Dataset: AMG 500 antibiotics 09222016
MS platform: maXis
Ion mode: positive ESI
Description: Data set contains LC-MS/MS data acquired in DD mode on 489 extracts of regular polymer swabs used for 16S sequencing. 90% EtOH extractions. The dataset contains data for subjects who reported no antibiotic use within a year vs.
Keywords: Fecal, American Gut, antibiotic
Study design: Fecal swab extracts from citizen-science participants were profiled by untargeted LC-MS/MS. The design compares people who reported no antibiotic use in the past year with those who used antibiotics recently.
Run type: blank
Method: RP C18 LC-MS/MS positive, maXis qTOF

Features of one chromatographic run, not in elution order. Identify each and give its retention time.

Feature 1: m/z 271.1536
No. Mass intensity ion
1 80.0648 0.08
2 81.0681 0.15
3 83.0852 0.14 C6H11+
4 91.0532 0.16 C7H7+
5 93.0710 0.14
6 95.0849 0.24 C7H11+
7 97.0669 0.18
8 107.0862 0.83 C8H11+
9 109.1009 0.20 C8H13+
10 111.0498 0.11
11 113.1012 0.09
12 123.1129 0.10
13 133.0667 0.09
14 133.1004 1.00 C10H13+
15 151.1125 0.22 C10H15O+
16 161.0932 0.09
17 161.1334 0.09 C12H17+
18 175.0771 0.09
19 183.9524 0.09
20 195.1193 0.10
21 240.1354 0.10
22 253.2151 0.11
The ion is C14H23O5+. Confidence 0.91. Observed at 3.0 min.

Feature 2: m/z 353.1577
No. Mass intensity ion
1 81.0718 0.01
2 93.0726 0.02
3 107.0855 0.01 C8H11+
4 133.1014 0.05 C10H13+
5 135.1173 0.01 C10H15+
6 151.1117 0.02 C10H15O+
7 173.0933 0.01 C10H14NaO+
8 181.1217 0.01 C11H17O2+
9 211.1302 0.01 C10H20NaO3+
10 233.1147 0.04 C12H18NaO3+
11 234.1217 0.01
12 265.1600 0.01
13 271.1527 0.02
14 293.1362 0.23 C14H22NaO5+
15 294.1378 0.04
16 295.1190 0.01
17 295.1512 0.02 C14H24NaO5+
18 351.2163 0.09
19 353.1578 1.00 C16H26NaO7+ (precursor)
C16H26NaO7+; most likely C16H26O7 as [M+Na]+. No structure assigned. Confidence 0.91. Observed at 3.0 min.

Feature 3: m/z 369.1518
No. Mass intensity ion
1 91.0548 0.03 C7H7+
2 101.0591 0.03 C5H9O2+
3 107.0857 0.04 C8H11+
4 117.0921 0.02
5 135.1156 0.02
6 147.0672 0.03
7 167.1084 0.02
8 177.1111 0.02 C8H17O4+
9 189.0865 0.02
10 197.1169 0.03 C11H17O3+
11 249.1084 0.06 C12H18NaO4+
12 279.1496 0.02
13 307.1931 0.02
14 309.1314 0.33 C14H22NaO6+
15 310.1328 0.04
16 310.1662 0.03
17 351.1850 0.02
18 351.2340 0.02
19 353.1570 0.04
20 367.1730 0.05
21 367.2084 0.06
22 369.1519 1.00 C16H26NaO8+ (precursor)
The ion is C16H26NaO8+. Confidence 0.94. Observed at 2.9 min.

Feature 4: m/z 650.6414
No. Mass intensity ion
1 82.0657 0.06 C5H8N+
2 87.0439 0.05 C4H7O2+
3 88.0473 0.05
4 97.1000 0.05
5 119.0861 0.05 C9H11+
6 123.1148 0.04
7 173.1314 0.04 C13H17+
8 252.2678 0.07 C17H34N+
9 264.2673 1.00 C18H34N+
10 265.2673 0.12
11 282.2792 0.12 C18H36NO+
12 369.3943 0.04
13 549.4938 0.04
14 602.6304 0.05
15 614.6403 0.11
16 632.6330 0.45 C42H82NO2+
17 633.6362 0.28
18 634.6479 0.10
19 647.4367 0.06
20 647.5720 0.05
21 648.4301 0.07
22 648.6172 0.06
[M+H]+ of Cer 18:1;O2/24:0, C42H83NO3 (rule-based lipid annotation). Observed at 8.6 min.

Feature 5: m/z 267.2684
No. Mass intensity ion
1 81.0712 0.56
2 82.0729 0.08
3 83.0856 0.89 C6H11+
4 85.0665 0.09
5 85.1022 0.13
6 95.0854 1.00 C7H11+
7 96.0867 0.06
8 97.1013 0.39 C7H13+
9 99.0801 0.12 C6H11O+
10 109.1014 0.84 C8H13+
11 110.1097 0.08
12 111.1175 0.36 C8H15+
13 123.1172 0.55 C9H15+
14 125.1315 0.06 C9H17+
15 137.1333 0.37 C10H17+
16 151.1505 0.24
17 165.1592 0.12
18 171.1733 0.09 C11H23O+
19 179.1784 0.07 C13H23+
20 193.1963 0.07
21 249.2585 0.53 C18H33+
22 267.2664 0.35 C18H35O+ (precursor)
The ion is C18H35O+. Confidence 1.00. Observed at 5.7 min.

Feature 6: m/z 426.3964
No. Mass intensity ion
1 85.1007 0.05 C6H13+
2 119.0904 0.04
3 138.1282 0.08 C9H16N+
4 166.1190 0.06
5 184.1324 0.36 C10H18NO2+
6 203.1265 0.06
7 242.2850 0.12 C16H36N+
8 247.0188 0.04
9 380.3900 0.04 C25H50NO+
10 408.3840 1.00 C26H50NO2+
11 409.3825 0.19
12 426.4007 0.06
C26H52NO3+; most likely C26H51NO3 as [M+H]+. No structure assigned. Confidence 0.94. Observed at 6.8 min.
Candidates for C26H51NO3 [M+H]+, with the chance of each: 0.18 CCCCCCCCCCCCCCCCNC(=O)CCCCCCCCC(=O)O (in silico) | 0.82 other
